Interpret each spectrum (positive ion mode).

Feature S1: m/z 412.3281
59.0496, 100 "C3H7O+" | 117.0910, 52 "C6H13O2+" | 175.1350, 10 | 233.1801, 5 | 237.2545, 4 | 367.2738, 18
Likely formula C20H42O7 ([M+NH4]+, ion C20H46NO7+). Likely class: Organooxygen compounds. (p = 0.97). Eluted at 3.3 min.
Ranked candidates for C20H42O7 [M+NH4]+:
  CCOC(C)COC(C)COC(C)COC(C)COC(C)COC(C)CO (0.24)
  CCOCC(C)OCC(C)OCC(C)OCC(C)OCC(C)OCC(C)O (0.20)
  something else (0.56)

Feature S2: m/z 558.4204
57.0340, 5 "C3H5O+" | 59.0496, 100 "C3H7O+" | 60.0533, 3 | 115.0769, 3 | 117.0911, 41 "C6H13O2+" | 118.0957, 3 | 175.1328, 15 "C9H19O3+" | 233.1758, 6 "C12H25O4+"
PPG (9), CC(O)COC(C)COC(C)COC(C)COC(C)COC(C)COC(C)COC(C)COC(C)CO; C27H56O10, [M+NH4]+. No standard was run. Likely class: Organooxygen compounds. (p = 0.97). Eluted at 4.2 min.
Ranked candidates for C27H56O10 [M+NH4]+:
  PPG (9), CC(O)COC(C)COC(C)COC(C)COC(C)COC(C)COC(C)COC(C)COC(C)CO (0.97)
  something else (0.03)

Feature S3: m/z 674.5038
57.0339, 7 "C3H5O+" | 59.0500, 100 "C3H7O+" | 60.0532, 3 | 115.0766, 4 "C6H11O2+" | 117.0911, 44 "C6H13O2+" | 175.1331, 16 "C9H19O3+" | 233.1787, 5
PPG (11), CC(O)COC(C)COC(C)COC(C)COC(C)COC(C)COC(C)COC(C)COC(C)COC(C)COC(C)CO; C33H68O12, [M+NH4]+. No standard was run. Likely class: Organooxygen compounds. (p = 0.94). Eluted at 4.8 min.
Ranked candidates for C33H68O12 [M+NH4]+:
  PPG (11), CC(O)COC(C)COC(C)COC(C)COC(C)COC(C)COC(C)COC(C)COC(C)COC(C)COC(C)CO (0.94)
  something else (0.06)

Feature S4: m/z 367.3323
66.9093, 4 | 90.9770, 9 | 183.1854, 54 "C11H23N2+" | 244.8602, 5 | 349.3213, 39 "C22H41N2O+" | 367.3315, 100 "C22H43N2O2+ (precursor)"
Ion formula C22H43N2O2+; adduct and structure open. (p = 0.90). Eluted at 4.8 min.
Ranked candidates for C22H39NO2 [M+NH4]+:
  1-morpholin-4-yloctadeca-9,12-dien-1-one, CCCCCC=CCC=CCCCCCCCC(=O)N1CCOCC1 (0.15)
  something else (0.85)

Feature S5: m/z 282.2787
55.0550, 16 "C4H7+" | 57.0707, 35 "C4H9+" | 60.0450, 20 "C2H6NO+" | 69.0706, 38 "C5H9+" | 71.0863, 12 "C5H11+" | 83.0864, 31 "C6H11+" | 85.1017, 8 "C6H13+" | 97.1020, 27 "C7H13+" | 111.1177, 14 "C8H15+" | 231.9024, 10 | 240.2724, 34 | 259.8977, 9 | 272.8943, 8 | 282.2788, 100 "C18H36NO+ (precursor)"
Ion formula C18H36NO+; adduct and structure open. (p = 1.00). Eluted at 5.0 min.
Ranked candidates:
  N-[(E)-hexadec-2-enyl]acetamide, CCCCCCCCCCCCCC=CCNC(C)=O as [M+H]+ (0.44)
  N-[(2S,3R)-3-hydroxyhexadecan-2-yl]acetamide, CCCCCCCCCCCCCC(O)C(C)NC(C)=O as [M+H-H2O]+ (0.08)
  something else (0.48)

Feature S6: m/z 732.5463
57.0340, 7 "C3H5O+" | 59.0496, 100 "C3H7O+" | 115.0766, 5 "C6H11O2+" | 117.0911, 40 "C6H13O2+" | 118.0955, 3 | 175.1331, 12 "C9H19O3+" | 233.1778, 3
PPG (12), CC(O)COC(C)COC(C)COC(C)COC(C)COC(C)COC(C)COC(C)COC(C)COC(C)COC(C)COC(C)CO; C36H74O13, [M+NH4]+. No standard was run. Likely class: Organooxygen compounds. (p = 0.95). Eluted at 5.0 min.
Ranked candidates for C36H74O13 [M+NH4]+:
  PPG (12), CC(O)COC(C)COC(C)COC(C)COC(C)COC(C)COC(C)COC(C)COC(C)COC(C)COC(C)COC(C)CO (0.95)
  something else (0.05)

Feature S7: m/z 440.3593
57.0703, 28 "C4H9+" | 59.0500, 13 "C3H7O+" | 71.0858, 46 "C5H11+" | 83.0865, 12 "C6H11+" | 85.1013, 47 "C6H13+" | 86.1053, 5 | 87.0441, 50 "C4H7O2+" | 89.0598, 100 "C4H9O2+" | 99.1177, 4 "C7H15+" | 133.0862, 64 "C6H13O3+" | 134.0911, 4 | 177.1126, 21 "C8H17O4+" | 283.1747, 19 "C12H27O7+" | 423.3307, 20 "C22H47O7+"
Likely formula C22H46O7 ([M+NH4]+, ion C22H50NO7+). Likely class: Organooxygen compounds. (p = 0.99). Eluted at 5.1 min.
Ranked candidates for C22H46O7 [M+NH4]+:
  CCCCCCCCCCOCCOCCOCCOCCOCCOCCO (0.44)
  CC(C)CCCCCCCOCCOCCOCCOCCOCCOCCO (0.07)
  something else (0.49)

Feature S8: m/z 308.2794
57.0703, 40 "C4H9+" | 60.0451, 3 | 71.0858, 56 "C5H11+" | 83.0863, 12 "C6H11+" | 85.1013, 57 "C6H13+" | 86.1052, 4 | 89.0597, 100 | 97.1019, 4 | 133.0861, 31 | 151.0965, 86 "C6H15O4+" | 152.1008, 4 | 268.3026, 5 | 291.2521, 26 "C16H35O4+" | 292.2609, 3
Likely formula C16H34O4 ([M+NH4]+, ion C16H38NO4+). Likely class: Organooxygen compounds. (p = 0.97). Eluted at 5.2 min.
Ranked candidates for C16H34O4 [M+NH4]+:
  2-[2-(2-decoxyethoxy)ethoxy]ethanol, CCCCCCCCCCOCCOCCOCCO (0.49)
  2-[2-[2-(8-methylnonoxy)ethoxy]ethoxy]ethanol, CC(C)CCCCCCCOCCOCCOCCO (0.14)
  2-[2-[2-(3-methylnonoxy)ethoxy]ethoxy]ethanol, CCCCCCC(C)CCOCCOCCOCCO (0.06)
  2-[2-[2-(7-methylnonoxy)ethoxy]ethoxy]ethanol, CCC(C)CCCCCCOCCOCCOCCO (0.04)
  something else (0.27)

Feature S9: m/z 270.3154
57.0704, 37 "C4H9+" | 69.0704, 4 "C5H9+" | 71.0857, 28 "C5H11+" | 81.0707, 9 | 83.0861, 4 "C6H11+" | 85.1012, 17 "C6H13+" | 95.0864, 7 | 97.1018, 3 "C7H13+" | 109.1022, 7 | 123.1179, 4 | 137.1336, 2 | 154.8090, 2 | 254.2493, 4 | 270.3152, 100 "C18H40N+ (precursor)"
Ion formula C18H40N+; adduct and structure open. Likely class: Organonitrogen compounds. (p = 1.00). Eluted at 5.4 min.

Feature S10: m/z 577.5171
55.0549, 20 "C4H7+" | 57.0704, 77 "C4H9+" | 67.0545, 45 "C5H7+" | 69.0702, 43 "C5H9+" | 71.0858, 57 "C5H11+" | 81.0700, 52 "C6H9+" | 83.0858, 55 "C6H11+" | 85.1020, 31 "C6H13+" | 95.0855, 88 "C7H11+" | 97.1021, 38 "C7H13+" | 109.1014, 46 "C8H13+" | 121.1023, 14 "C9H13+" | 159.1035, 38 | 577.5183, 100 "C37H69O4+ (precursor)"
Ion formula probably C37H69O4+. Eluted at 5.4 min.

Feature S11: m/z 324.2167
57.0704, 31 "C4H9+" | 59.0500, 7 "C3H7O+" | 60.0452, 9 "C2H6NO+" | 69.0703, 13 "C5H9+" | 71.0862, 8 "C5H11+" | 83.0861, 7 "C6H11+" | 87.0441, 62 "C4H7O2+" | 95.0863, 10 "C7H11+" | 97.1020, 7 "C7H13+" | 116.9729, 10 | 149.0235, 100 "C8H5O3+" | 205.0880, 7 | 233.9032, 20 | 261.8940, 40
Ion formula C18H30NO4+; adduct and structure open. (p = 0.97). Eluted at 5.4 min.

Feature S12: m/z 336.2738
57.0704, 47 "C4H9+" | 71.0858, 56 "C5H11+" | 73.0287, 100 "C3H5O2+" | 83.0861, 4 | 85.1013, 60 "C6H13+" | 86.1056, 4 | 89.0597, 48 | 109.1022, 4 "C8H13+" | 133.0879, 15 | 151.0967, 62 "C6H15O4+" | 179.0935, 14 | 207.9561, 3 | 291.2577, 13 | 292.2602, 4
Likely formula C17H34O5 ([M+NH4]+, ion C17H38NO5+). (p = 0.99). Eluted at 5.5 min.
Ranked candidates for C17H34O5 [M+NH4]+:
  CCCCCCCCCCOCCOCCOCCOC=O (in silico) (0.19)
  something else (0.81)

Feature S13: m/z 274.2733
57.0703, 22 "C4H9+" | 59.0499, 8 "C3H7O+" | 62.9245, 2 | 70.0659, 3 "C4H8N+" | 71.0858, 21 "C5H11+" | 85.1013, 13 "C6H13+" | 88.0764, 4 "C4H10NO+" | 89.0597, 26 | 102.0920, 2 "C5H12NO+" | 106.0870, 6 "C4H12NO2+" | 107.0703, 23 | 225.0573, 2 | 256.2659, 3 "C16H34NO+" | 274.2736, 100 "C16H36NO2+ (precursor)"
Ion formula C16H36NO2+; adduct and structure open. (p = 1.00). Eluted at 5.6 min.

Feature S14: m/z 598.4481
57.0703, 31 "C4H9+" | 71.0858, 29 "C5H11+" | 73.0286, 100 "C3H5O2+" | 73.0656, 5 "C4H9O+" | 74.0325, 4 | 85.1012, 21 "C6H13+" | 87.0441, 7 "C4H7O2+" | 89.0597, 80 "C4H9O2+" | 99.1178, 4 "C7H15+" | 117.0923, 5 "C6H13O2+" | 133.0861, 51 "C6H13O3+" | 177.1125, 15 "C8H17O4+" | 205.1072, 7 "C9H17O5+" | 371.2286, 10 "C16H35O9+"
Likely formula C30H60O10 ([M+NH4]+, ion C30H64NO10+). Likely class: Carboxylic acids and derivatives. (p = 0.99). Eluted at 5.7 min.
Ranked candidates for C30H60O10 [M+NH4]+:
  CCCCCCCCCCCCCOCCOCCOCCOCCOCCOCCOCCOCCOC=O (in silico) (0.18)
  CCCCCCCCCCCCCOCCOCCOCCOCCOCCOCCOCCOCCC(=O)O (0.04)
  something else (0.78)

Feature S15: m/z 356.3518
57.0704, 32 "C4H9+" | 69.0701, 44 "C5H9+" | 71.0858, 32 "C5H11+" | 81.0700, 36 "C6H9+" | 83.0855, 58 "C6H11+" | 95.0855, 36 "C7H11+" | 97.1012, 58 "C7H13+" | 109.1013, 27 "C8H13+" | 111.1170, 31 "C8H15+" | 135.1170, 29 "C10H15+" | 310.3097, 32 "C20H40NO+" | 321.3142, 30 "C22H41O+" | 338.3411, 100 "C22H44NO+" | 339.3450, 33
Likely formula C22H45NO2 ([M+H]+, ion C22H46NO2+). Likely class: Fatty Acyls. (p = 0.92). Eluted at 5.7 min.

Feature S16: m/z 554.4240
57.0704, 27 "C4H9+" | 71.0858, 31 "C5H11+" | 73.0286, 100 "C3H5O2+" | 85.1013, 19 "C6H13+" | 87.0441, 38 "C4H7O2+" | 89.0597, 96 "C4H9O2+" | 91.0574, 23 | 133.0862, 65 "C6H13O3+" | 177.1147, 17 "C11H15NO+•" | 223.0635, 18 | 285.0094, 11 | 299.0606, 12 | 327.2007, 21 "C14H31O8+" | 355.0692, 14
Likely formula C28H56O9 ([M+NH4]+, ion C28H60NO9+). (p = 0.94). Eluted at 5.7 min.
Ranked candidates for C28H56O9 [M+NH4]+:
  CCCCCCCCCCCCCC(=O)OCCOCCOCCOCCOCCOCCOCCO (0.25)
  something else (0.75)

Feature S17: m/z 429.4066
57.0707, 10 "C4H9+" | 69.0707, 11 "C5H9+" | 81.0706, 4 "C6H9+" | 83.0865, 15 "C6H11+" | 95.0862, 5 "C7H11+" | 97.1022, 11 "C7H13+" | 109.1018, 7 "C8H13+" | 121.1025, 4 "C9H13+" | 135.1187, 10 | 149.1339, 4 "C11H17+" | 303.3070, 5 "C22H39+" | 321.3149, 16 "C22H41O+" | 338.3412, 100 "C22H44NO+" | 339.3448, 27
Ion formula C25H53N2O3+; adduct and structure open. (p = 0.97). Eluted at 5.9 min.

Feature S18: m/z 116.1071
58.0656, 23 "C3H8N+" | 59.0608, 29 | 60.0448, 32 "C2H6NO+" | 70.0654, 77 "C4H8N+" | 72.0810, 100 "C4H10N+" | 73.0763, 29 | 74.0966, 33 "C4H12N+" | 75.0555, 56 | 77.0135, 26 | 78.0107, 27 | 98.0964, 80 "C6H12N+" | 100.0392, 22 | 100.1120, 91 | 116.1071, 41 "C6H14NO+ (precursor)"
Ion formula C6H14NO+; adduct and structure open. (p = 1.00). Eluted at 6.0 min.

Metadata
Instrument: Q-Exactive
Study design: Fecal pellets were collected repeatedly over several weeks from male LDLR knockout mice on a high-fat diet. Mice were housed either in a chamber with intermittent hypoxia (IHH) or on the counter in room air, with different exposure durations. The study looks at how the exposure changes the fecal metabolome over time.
Run type: blank
Data set: Mouse Fecal Metabolites
Accession: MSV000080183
